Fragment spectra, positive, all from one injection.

MsmsSpectrum(Spectrum=1, Precursor=382.1883, ChargeState="1+", mz=np.array([135.0808, 213.1278, 241.1221, 245.1181, 255.1378, 257.1534, 259.1334, 273.1141, 273.1468, 283.1331, 287.1281, 287.1639, 301.1439, 301.1799, 319.1543, 329.1383, 329.1756, 347.1492, 347.1862, 365.1222, 365.1597, 365.1980]), intensity=np.array([17, 17, 20, 20, 20, 16, 23, 18, 19, 24, 29, 17, 58, 19, 48, 42, 43, 100, 42, 18, 53, 18]), label=["C9H11O+", "C15H17O+", "C16H17O2+", "C15H17O3+", "C17H19O2+", "C17H21O2+", "C16H19O3+", "C16H17O4+", "", "C18H19O3+ (loss of CH9NO4)", "C17H19O4+ (loss of C2H9NO3)", "C18H23O3+ (loss of CH5NO4)", "C18H21O4+ (loss of CH7NO3)", "", "C18H23O5+ (loss of CH5NO2)", "C19H21O5+ (loss of 2 H2O + NH3)", "", "C19H23O6+ (loss of H2O + NH3)", "", "", "C19H25O7+ (loss of NH3)", ""])
-> C19H28NO7+; most likely C19H24O7 as [M+NH4]+. No structure assigned. (p = 0.95). Retention time: 233 s.

MsmsSpectrum(Spectrum=2, Precursor=325.1652, ChargeState="1+", mz=np.array([107.0861, 119.0860, 123.0809, 133.1017, 161.0963, 173.0964, 187.1120, 191.1070, 201.1274, 205.1227, 215.1428, 219.1023, 219.1383, 229.1231, 233.1177, 243.1380, 247.1334, 261.1501, 265.1438, 289.1449, 307.1555, 325.1643]), intensity=np.array([32, 32, 35, 36, 55, 34, 34, 32, 41, 35, 32, 32, 62, 40, 38, 53, 60, 69, 96, 69, 100, 38]), label=["C8H11+", "C9H11+", "C8H11O+", "C10H13+", "C11H13O+", "C12H13O+", "C13H15O+", "C12H15O2+", "C14H17O+", "C13H17O2+", "", "C13H15O3+", "C14H19O2+", "C15H17O2+ (loss of C2H8O4)", "C14H17O3+ (loss of C3H8O3)", "C16H19O2+ (loss of CH6O4)", "C15H19O3+ (loss of C2H6O3)", "C16H21O3+ (loss of CH2O2 + H2O)", "C15H21O4+ (loss of C2H4O2)", "C17H21O4+ (loss of 2 H2O)", "C17H23O5+ (loss of H2O)", "C17H25O6+ (precursor)"])
-> C17H25O6+; most likely C17H24O6 as [M+H]+. No structure assigned. (p = 0.84). Retention time: 234 s.

MsmsSpectrum(Spectrum=3, Precursor=372.2031, ChargeState="1+", mz=np.array([119.0861, 123.0807, 161.0963, 203.1073, 217.1230, 231.1379, 249.1127, 249.1488, 259.1329, 273.1490, 277.1118, 277.1399, 291.1232, 291.1599, 305.1396, 309.1333, 309.1703, 319.1172, 319.1546, 337.1282, 337.1651, 355.1394]), intensity=np.array([24, 24, 30, 25, 28, 29, 24, 24, 31, 30, 38, 36, 28, 51, 23, 29, 23, 24, 71, 62, 100, 38]), label=["C9H11+", "C8H11O+", "C11H13O+", "C13H15O2+", "", "C15H19O2+", "", "C15H21O3+", "C16H19O3+", "C17H21O3+ (loss of CH9NO4)", "", "", "C16H19O5+ (loss of C2H11NO2)", "C17H23O4+ (loss of CH7NO3)", "C17H21O5+ (loss of CH9NO2)", "C16H21O6+ (loss of C2H9NO)", "C17H25O5+ (loss of CH5NO2)", "", "C18H23O5+ (loss of 2 H2O + NH3)", "", "C18H25O6+ (loss of H2O + NH3)", ""])
-> C18H30NO7+; most likely C18H26O7 as [M+NH4]+. No structure assigned. (p = 0.93). Retention time: 235 s.

MsmsSpectrum(Spectrum=4, Precursor=370.1852, ChargeState="1+", mz=np.array([173.0964, 201.1278, 215.1073, 229.1231, 243.1390, 247.1339, 257.1178, 271.1340, 271.1696, 275.1285, 289.1442, 289.1802, 293.1389, 303.1229, 307.1548, 317.1389, 317.1758, 321.1343, 335.1127, 335.1494, 335.1862, 353.1602]), intensity=np.array([15, 16, 19, 23, 18, 20, 21, 25, 16, 26, 42, 22, 22, 16, 35, 46, 35, 23, 20, 100, 33, 42]), label=["C12H13O+", "C14H17O+", "", "C15H17O2+", "C16H19O2+", "C15H19O3+", "C16H17O3+", "C17H19O3+ (loss of CH9NO4)", "", "C16H19O4+ (loss of C2H9NO3)", "C17H21O4+ (loss of CH7NO3)", "", "C16H21O5+ (loss of C2H7NO2)", "C17H19O5+ (loss of CH9NO2)", "C17H23O5+ (loss of CH5NO2)", "C18H21O5+ (loss of 2 H2O + NH3)", "", "C17H21O6+ (loss of CH7NO)", "", "C18H23O6+ (loss of H2O + NH3)", "", "C18H25O7+ (loss of NH3)"])
-> C18H28NO7+; most likely C18H24O7 as [M+NH4]+. No structure assigned. (p = 0.96). Retention time: 236 s.

MsmsSpectrum(Spectrum=5, Precursor=349.1639, ChargeState="1+", mz=np.array([107.0860, 135.0806, 145.1015, 161.0963, 173.0964, 187.1128, 225.1279, 229.1219, 239.1431, 243.1386, 253.1218, 257.1537, 271.1332, 285.1494, 289.1440, 303.1601, 313.1439, 313.1806, 331.1188, 331.1547, 331.1916, 349.1645]), intensity=np.array([22, 20, 22, 19, 23, 20, 22, 24, 20, 28, 19, 23, 29, 40, 20, 29, 35, 25, 20, 55, 23, 100]), label=["C8H11+", "C9H11O+", "C11H13+", "C11H13O+", "C12H13O+", "C13H15O+", "C16H17O+", "", "C17H19O+", "C16H19O2+", "", "C17H21O2+ (loss of C2H4O4)", "C17H19O3+ (loss of C2H6O3)", "C18H21O3+ (loss of CH2O2 + H2O)", "C17H21O4+ (loss of C2H4O2)", "C18H23O4+ (loss of CH2O2)", "C19H21O4+ (loss of 2 H2O)", "", "", "C19H23O5+ (loss of H2O)", "", "C19H25O6+ (precursor)"])
-> Composition C19H25O6+; not identified further. (p = 1.00). Retention time: 237 s.

MsmsSpectrum(Spectrum=6, Precursor=344.1692, ChargeState="1+", mz=np.array([149.0597, 167.0708, 177.0549, 195.0655, 203.1069, 209.0809, 213.0759, 221.1174, 227.0908, 231.1064, 245.0985, 249.1121, 263.1286, 267.1238, 277.1078, 281.1390, 291.1232, 291.1593, 295.1174, 309.1337, 309.1699, 327.1446]), intensity=np.array([20, 15, 35, 95, 14, 12, 100, 13, 23, 13, 20, 24, 19, 11, 12, 18, 14, 18, 25, 36, 20, 20]), label=["C9H9O2+", "C9H11O3+", "C10H9O3+", "C10H11O4+", "C13H15O2+", "C11H13O4+", "C10H13O5+", "C13H17O3+", "", "", "", "C14H17O4+ (loss of C2H9NO3)", "C15H19O4+ (loss of CH7NO3)", "C14H19O5+ (loss of C2H7NO2)", "C15H17O5+ (loss of CH9NO2)", "C15H21O5+ (loss of CH5NO2)", "C16H19O5+ (loss of 2 H2O + NH3)", "", "C15H19O6+ (loss of CH7NO)", "C16H21O6+ (loss of H2O + NH3)", "", "C16H23O7+ (loss of NH3)"])
-> C16H26NO7+; most likely C16H22O7 as [M+NH4]+. No structure assigned. (p = 0.97). Retention time: 238 s.

MsmsSpectrum(Spectrum=7, Precursor=237.1480, ChargeState="1+", mz=np.array([93.0704, 105.0703, 107.0860, 119.0858, 121.0651, 121.1016, 133.1014, 135.0806, 145.1015, 149.0964, 151.0393, 159.1170, 163.0754, 177.0912, 177.1275, 181.0860, 191.1068, 205.0498, 219.1020, 219.1382, 219.1741, 237.1485]), intensity=np.array([13, 12, 15, 12, 11, 15, 15, 11, 18, 13, 21, 38, 18, 19, 16, 14, 18, 16, 14, 22, 19, 100]), label=["C7H9+", "C8H9+", "C8H11+", "C9H11+", "C8H9O+", "C9H13+", "C10H13+", "C9H11O+", "C11H13+ (loss of C3H8O3)", "C10H13O+ (loss of C4H8O2)", "C8H7O3+ (loss of C6H14)", "C12H15+ (loss of C2H6O3)", "C10H11O2+ (loss of C4H10O)", "C11H13O2+ (loss of C3H8O)", "C12H17O+ (loss of C2H4O2)", "C10H13O3+ (loss of C4H8)", "C12H15O2+ (loss of C2H6O)", "", "", "C14H19O2+ (loss of H2O)", "", "C14H21O3+ (precursor)"])
-> Composition C14H21O3+; not identified further. (p = 1.00). Retention time: 239 s.

MsmsSpectrum(Spectrum=8, Precursor=311.1483, ChargeState="1+", mz=np.array([101.0603, 102.0636, 107.0863, 109.0652, 121.1016, 133.1012, 139.0752, 145.1012, 159.1169, 173.0964, 177.0913, 187.1122, 191.1068, 205.1230, 215.1065, 219.1022, 233.1171, 247.1331, 251.1279, 275.1303, 275.1628, 293.1390]), intensity=np.array([100, 45, 30, 30, 32, 29, 29, 28, 40, 34, 31, 37, 28, 52, 31, 28, 63, 54, 30, 33, 31, 68]), label=["C5H9O2+", "", "C8H11+", "C7H9O+", "C9H13+", "C10H13+", "C8H11O2+", "C11H13+", "C12H15+", "C12H13O+", "C11H13O2+", "C13H15O+", "C12H15O2+", "C13H17O2+", "C14H15O2+ (loss of C2H8O4)", "C13H15O3+ (loss of C3H8O3)", "C14H17O3+ (loss of C2H6O3)", "C15H19O3+ (loss of CH2O2 + H2O)", "C14H19O4+ (loss of C2H4O2)", "", "", "C16H21O5+ (loss of H2O)"])
-> C16H23O6+; most likely C16H22O6 as [M+H]+. No structure assigned. (p = 0.91). Retention time: 240 s.

MsmsSpectrum(Spectrum=9, Precursor=358.1861, ChargeState="1+", mz=np.array([123.0807, 135.0806, 189.1273, 203.1076, 217.1222, 231.1014, 235.1320, 245.1180, 259.1328, 263.1286, 273.1124, 277.1440, 281.1387, 291.1234, 295.1548, 305.1387, 305.1753, 309.1335, 323.1129, 323.1494, 323.1861, 341.1593]), intensity=np.array([22, 25, 25, 27, 29, 28, 34, 36, 28, 62, 23, 52, 23, 49, 37, 63, 34, 37, 33, 100, 46, 34]), label=["C8H11O+", "C9H11O+", "C13H17O+", "", "C14H17O2+", "C14H15O3+", "", "C15H17O3+", "C16H19O3+ (loss of CH9NO4)", "C15H19O4+ (loss of C2H9NO3)", "C16H17O4+ (loss of CH11NO3)", "C16H21O4+ (loss of CH7NO3)", "C15H21O5+ (loss of C2H7NO2)", "C16H19O5+ (loss of CH9NO2)", "C16H23O5+ (loss of CH5NO2)", "C17H21O5+ (loss of 2 H2O + NH3)", "", "C16H21O6+ (loss of CH7NO)", "", "C17H23O6+ (loss of H2O + NH3)", "", "C17H25O7+ (loss of NH3)"])
-> C17H28NO7+; most likely C17H24O7 as [M+NH4]+. No structure assigned. (p = 0.93). Retention time: 240 s.
Structure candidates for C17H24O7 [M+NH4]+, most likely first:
  COC(=O)CC1C(=O)OC2OC3(C)CCC4C(C)CCC1C24OO3: 0.13
  something else: 0.87

MsmsSpectrum(Spectrum=10, Precursor=342.1914, ChargeState="1+", mz=np.array([219.1023, 219.1371, 229.1227, 231.1379, 233.1183, 233.1540, 243.1382, 247.0967, 247.1328, 261.1143, 261.1483, 279.1234, 279.1569, 289.1440, 289.1802, 293.1033, 293.1393, 307.1178, 307.1547, 307.1906, 325.1278, 325.1656]), intensity=np.array([24, 23, 25, 27, 31, 23, 30, 29, 41, 33, 61, 36, 42, 55, 30, 22, 27, 57, 100, 25, 44, 52]), label=["", "", "C15H17O2+", "C15H19O2+", "C14H17O3+", "C15H21O2+", "C16H19O2+ (loss of CH9NO4)", "C14H15O4+ (loss of C3H13NO2)", "C15H19O3+ (loss of C2H9NO3)", "C15H17O4+ (loss of C2H11NO2)", "C16H21O3+ (loss of CH7NO3)", "C15H19O5+ (loss of C2H9NO)", "", "C17H21O4+ (loss of 2 H2O + NH3)", "", "", "C16H21O5+ (loss of CH7NO)", "", "C17H23O5+ (loss of H2O + NH3)", "", "", "C17H25O6+ (loss of NH3)"])
-> C17H28NO6+; most likely C17H24O6 as [M+NH4]+. No structure assigned. (p = 0.96). Retention time: 241 s.

MsmsSpectrum(Spectrum=11, Precursor=293.1374, ChargeState="1+", mz=np.array([81.0706, 101.0602, 119.0861, 137.0599, 145.1014, 159.1171, 173.0968, 177.0912, 187.1118, 201.1276, 205.1227, 215.1067, 229.1226, 233.0809, 233.1173, 247.0969, 247.1330, 257.1180, 275.0926, 275.1285, 275.1648, 293.1383]), intensity=np.array([25, 96, 21, 28, 28, 31, 28, 26, 50, 27, 36, 42, 46, 23, 51, 20, 46, 33, 25, 69, 38, 100]), label=["C6H9+", "C5H9O2+", "C9H11+", "C8H9O2+", "C11H13+", "C12H15+", "C12H13O+", "C11H13O2+", "C13H15O+", "C14H17O+ (loss of C2H4O4)", "C13H17O2+ (loss of C3H4O3)", "C14H15O2+ (loss of C2H6O3)", "C15H17O2+ (loss of CH2O2 + H2O)", "C13H13O4+ (loss of C3H8O)", "C14H17O3+ (loss of C2H4O2)", "C14H15O4+ (loss of C2H6O)", "C15H19O3+ (loss of CH2O2)", "C16H17O3+ (loss of 2 H2O)", "", "C16H19O4+ (loss of H2O)", "", "C16H21O5+ (precursor)"])
-> Composition C16H21O5+; not identified further. (p = 0.99). Retention time: 242 s.

MsmsSpectrum(Spectrum=12, Precursor=602.3772, ChargeState="1+", mz=np.array([81.0706, 87.0447, 89.0604, 99.0447, 99.0810, 131.0706, 133.0862, 143.1067, 177.1126, 215.1278, 303.1819, 585.3473]), intensity=np.array([7, 9, 45, 100, 18, 3, 36, 7, 6, 9, 3, 5]), label=["C6H9+", "C4H7O2+", "C4H9O2+", "C5H7O2+", "C6H11O+", "", "C6H13O3+", "C8H15O2+", "C8H17O4+", "C11H19O4+", "", ""])
-> C27H56NO13+; most likely C27H52O13 as [M+NH4]+. No structure assigned. (p = 0.98). Retention time: 244 s.

MsmsSpectrum(Spectrum=13, Precursor=356.2071, ChargeState="1+", mz=np.array([154.1229, 215.1066, 219.1028, 229.1225, 233.1178, 247.1330, 257.1548, 261.1132, 261.1476, 275.1292, 275.1654, 279.1244, 285.1505, 293.1397, 293.1764, 303.1241, 303.1606, 307.1192, 321.1345, 321.1712, 339.1449, 339.1822]), intensity=np.array([27, 26, 26, 30, 34, 28, 30, 43, 32, 34, 52, 36, 28, 47, 37, 31, 68, 39, 82, 100, 63, 52]), label=["C9H16NO+", "", "", "C15H17O2+", "", "C15H19O3+", "C17H21O2+ (loss of CH9NO4)", "C15H17O4+ (loss of C3H13NO2)", "", "C16H19O4+ (loss of C2H11NO2)", "C17H23O3+ (loss of CH7NO3)", "C15H19O5+ (loss of C3H11NO)", "C18H21O3+ (loss of H9NO3)", "C16H21O5+ (loss of C2H9NO)", "C17H25O4+ (loss of CH5NO2)", "", "C18H23O4+ (loss of 2 H2O + NH3)", "", "", "C18H25O5+ (loss of H2O + NH3)", "", "C18H27O6+ (loss of NH3)"])
-> Composition C18H30NO6+; not identified further. (p = 0.99). Retention time: 245 s.

MsmsSpectrum(Spectrum=14, Precursor=328.1759, ChargeState="1+", mz=np.array([85.0290, 121.1012, 137.0599, 167.1073, 173.0958, 177.0914, 187.1119, 205.1230, 215.1071, 219.1380, 229.1223, 233.1175, 247.1333, 251.1282, 261.1132, 265.1441, 275.1299, 275.1619, 279.1234, 293.1390, 293.1750, 311.1494]), intensity=np.array([19, 18, 46, 19, 17, 22, 30, 37, 29, 23, 23, 76, 45, 85, 26, 37, 33, 30, 28, 100, 33, 56]), label=["C4H5O2+", "C9H13+", "C8H9O2+", "C10H15O2+", "C12H13O+", "C11H13O2+", "C13H15O+", "C13H17O2+", "C14H15O2+", "C14H19O2+", "C15H17O2+ (loss of CH9NO4)", "C14H17O3+ (loss of C2H9NO3)", "C15H19O3+ (loss of CH7NO3)", "C14H19O4+ (loss of C2H7NO2)", "C15H17O4+ (loss of CH9NO2)", "C15H21O4+ (loss of CH5NO2)", "C16H19O4+ (loss of 2 H2O + NH3)", "", "C15H19O5+ (loss of CH7NO)", "C16H21O5+ (loss of H2O + NH3)", "", "C16H23O6+ (loss of NH3)"])
-> C16H26NO6+; most likely C16H22O6 as [M+NH4]+. No structure assigned. (p = 0.95). Retention time: 245 s.

MsmsSpectrum(Spectrum=15, Precursor=646.4021, ChargeState="1+", mz=np.array([81.0708, 87.0447, 89.0603, 99.0447, 99.0811, 117.0553, 131.0710, 133.0862, 143.0708, 143.1076, 177.1128, 215.1290, 303.1814, 629.3768]), intensity=np.array([6, 12, 60, 100, 21, 3, 3, 47, 4, 6, 8, 6, 4, 4]), label=["C6H9+", "C4H7O2+", "C4H9O2+", "C5H7O2+", "C6H11O+", "", "", "C6H13O3+", "", "C8H15O2+", "C8H17O4+", "C11H19O4+", "", "C29H57O14+ (loss of NH3)"])
-> C29H60NO14+; most likely C29H56O14 as [M+NH4]+. No structure assigned. (p = 0.99). Retention time: 245 s.
Structure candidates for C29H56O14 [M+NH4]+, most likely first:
  C#CCOCCOCCOCCOCCOCCOCCOCCOCCOCCOCCOCCOCCOCCO: 0.21
  something else: 0.79

MsmsSpectrum(Spectrum=16, Precursor=384.2036, ChargeState="1+", mz=np.array([99.0445, 123.0808, 159.1174, 229.1228, 243.1376, 257.1542, 271.1338, 275.1283, 285.1493, 289.1081, 289.1441, 303.1600, 317.1391, 321.1703, 331.1542, 331.1913, 335.1494, 349.1285, 349.1650, 349.2021, 367.1380, 367.1760]), intensity=np.array([22, 22, 21, 27, 31, 25, 25, 24, 25, 21, 39, 48, 24, 48, 59, 43, 27, 26, 100, 35, 21, 49]), label=["C5H7O2+", "C8H11O+", "C12H15+", "", "", "C17H21O2+", "C17H19O3+", "C16H19O4+", "C18H21O3+ (loss of CH9NO4)", "C16H17O5+ (loss of C3H13NO2)", "C17H21O4+ (loss of C2H9NO3)", "C18H23O4+ (loss of CH7NO3)", "C18H21O5+ (loss of CH9NO2)", "C18H25O5+ (loss of CH5NO2)", "C19H23O5+ (loss of 2 H2O + NH3)", "", "C18H23O6+ (loss of CH7NO)", "", "C19H25O6+ (loss of H2O + NH3)", "", "", "C19H27O7+ (loss of NH3)"])
-> C19H30NO7+; most likely C19H26O7 as [M+NH4]+. No structure assigned. (p = 0.95). Retention time: 245 s.

MsmsSpectrum(Spectrum=17, Precursor=279.1594, ChargeState="1+", mz=np.array([145.1013, 159.0806, 159.1168, 173.0966, 173.1325, 187.1123, 191.1069, 201.0911, 201.1272, 205.0859, 205.1228, 215.1067, 215.1434, 219.1021, 219.1375, 233.1173, 233.1533, 247.0966, 251.1643, 261.1129, 261.1494, 279.1594]), intensity=np.array([42, 33, 35, 50, 39, 41, 36, 40, 43, 35, 41, 41, 38, 60, 46, 51, 46, 49, 33, 65, 76, 100]), label=["C11H13+", "C11H11O+", "C12H15+", "C12H13O+", "C13H17+", "C13H15O+ (loss of C3H8O3)", "C12H15O2+ (loss of C4H8O2)", "C13H13O2+ (loss of C3H10O2)", "C14H17O+ (loss of C2H6O3)", "C12H13O3+ (loss of C4H10O)", "C13H17O2+ (loss of C3H6O2)", "C14H15O2+ (loss of C2H8O2)", "C15H19O+ (loss of CH2O2 + H2O)", "C13H15O3+ (loss of C3H8O)", "", "C14H17O3+ (loss of C2H6O)", "", "", "C15H23O3+ (loss of CO)", "", "C16H21O3+ (loss of H2O)", "C16H23O4+ (precursor)"])
-> Composition C16H23O4+; not identified further. (p = 0.99). Retention time: 246 s.

MsmsSpectrum(Spectrum=18, Precursor=207.1383, ChargeState="1+", mz=np.array([85.0656, 91.0547, 93.0704, 95.0862, 105.0704, 107.0859, 109.0651, 119.0859, 121.1018, 123.0808, 133.1015, 145.1018, 147.0805, 147.1170, 149.0963, 151.0755, 161.0963, 161.1326, 165.1275, 189.0914, 189.1276, 207.1381]), intensity=np.array([13, 11, 12, 15, 20, 13, 10, 32, 14, 23, 19, 10, 15, 48, 36, 13, 22, 22, 48, 29, 59, 100]), label=["C5H9O+", "C7H7+", "C7H9+", "C7H11+", "C8H9+", "C8H11+", "C7H9O+ (loss of C6H10O)", "C9H11+ (loss of C4H8O2)", "C9H13+ (loss of C4H6O2)", "C8H11O+ (loss of C5H8O)", "C10H13+ (loss of C3H6O2)", "C11H13+ (loss of C2H6O2)", "C10H11O+ (loss of C3H8O)", "C11H15+ (loss of C2H4O2)", "C10H13O+ (loss of C3H6O)", "C9H11O2+ (loss of C4H8)", "C11H13O+ (loss of C2H6O)", "C12H17+ (loss of CH2O2)", "C11H17O+ (loss of C2H2O)", "", "C13H17O+ (loss of H2O)", "C13H19O2+ (precursor)"])
-> Composition C13H19O2+; not identified further. (p = 1.00). Retention time: 248 s.

MsmsSpectrum(Spectrum=19, Precursor=690.4299, ChargeState="1+", mz=np.array([87.0450, 89.0604, 99.0447, 99.0814, 117.0552, 133.0862, 161.0814]), intensity=np.array([5, 27, 100, 5, 12, 20, 4]), label=["C4H7O2+", "C4H9O2+", "C5H7O2+", "C6H11O+", "C5H9O3+", "C6H13O3+", "C7H13O4+"])
-> C31H64NO15+; most likely C31H60O15 as [M+NH4]+. No structure assigned. (p = 0.98). Retention time: 250 s.
Structure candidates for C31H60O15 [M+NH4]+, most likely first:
  C#CCOCCOCCOCCOCCOCCOCCOCCOCCOCCOCCOCCOCCOCCOCCO: 0.19
  C=CC(=O)OCCOCCOCCOCCOCCOCCOCCOCCOCCOCCOCCOCCOCCOCC: 0.06
  something else: 0.75

MsmsSpectrum(Spectrum=20, Precursor=263.1280, ChargeState="1+", mz=np.array([133.1014, 143.0855, 147.0803, 149.0965, 157.1013, 159.0809, 161.0962, 171.0806, 171.1166, 175.1120, 189.0910, 189.1273, 199.0754, 199.1121, 203.0702, 203.1070, 217.0871, 217.1223, 245.0810, 245.1172, 245.1545, 263.1279]), intensity=np.array([5, 8, 6, 6, 8, 5, 7, 20, 7, 8, 24, 6, 7, 6, 9, 11, 7, 14, 21, 13, 6, 100]), label=["C10H13+", "C11H11+", "C10H11O+", "C10H13O+", "C12H13+", "C11H11O+", "C11H13O+", "C12H11O+ (loss of C3H8O3)", "C13H15+ (loss of C2H4O4)", "C12H15O+ (loss of C3H4O3)", "C12H13O2+ (loss of C3H6O2)", "C13H17O+ (loss of C2H2O3)", "C13H11O2+ (loss of C2H8O2)", "C14H15O+ (loss of CH2O2 + H2O)", "C12H11O3+ (loss of C3H8O)", "C13H15O2+ (loss of C2H4O2)", "C13H13O3+ (loss of C2H6O)", "C14H17O2+ (loss of CH2O2)", "", "C15H17O3+ (loss of H2O)", "", "C15H19O4+ (precursor)"])
-> Composition C15H19O4+; not identified further. (p = 1.00). Retention time: 250 s.

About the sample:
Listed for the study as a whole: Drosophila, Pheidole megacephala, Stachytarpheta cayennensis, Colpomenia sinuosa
Acquired on: Q Exactive
Latitude and longitude as deposited: 21.62 N, 158.01 W
Extract: methanol (100%)
Material: seawater dissolved organic matter
Method: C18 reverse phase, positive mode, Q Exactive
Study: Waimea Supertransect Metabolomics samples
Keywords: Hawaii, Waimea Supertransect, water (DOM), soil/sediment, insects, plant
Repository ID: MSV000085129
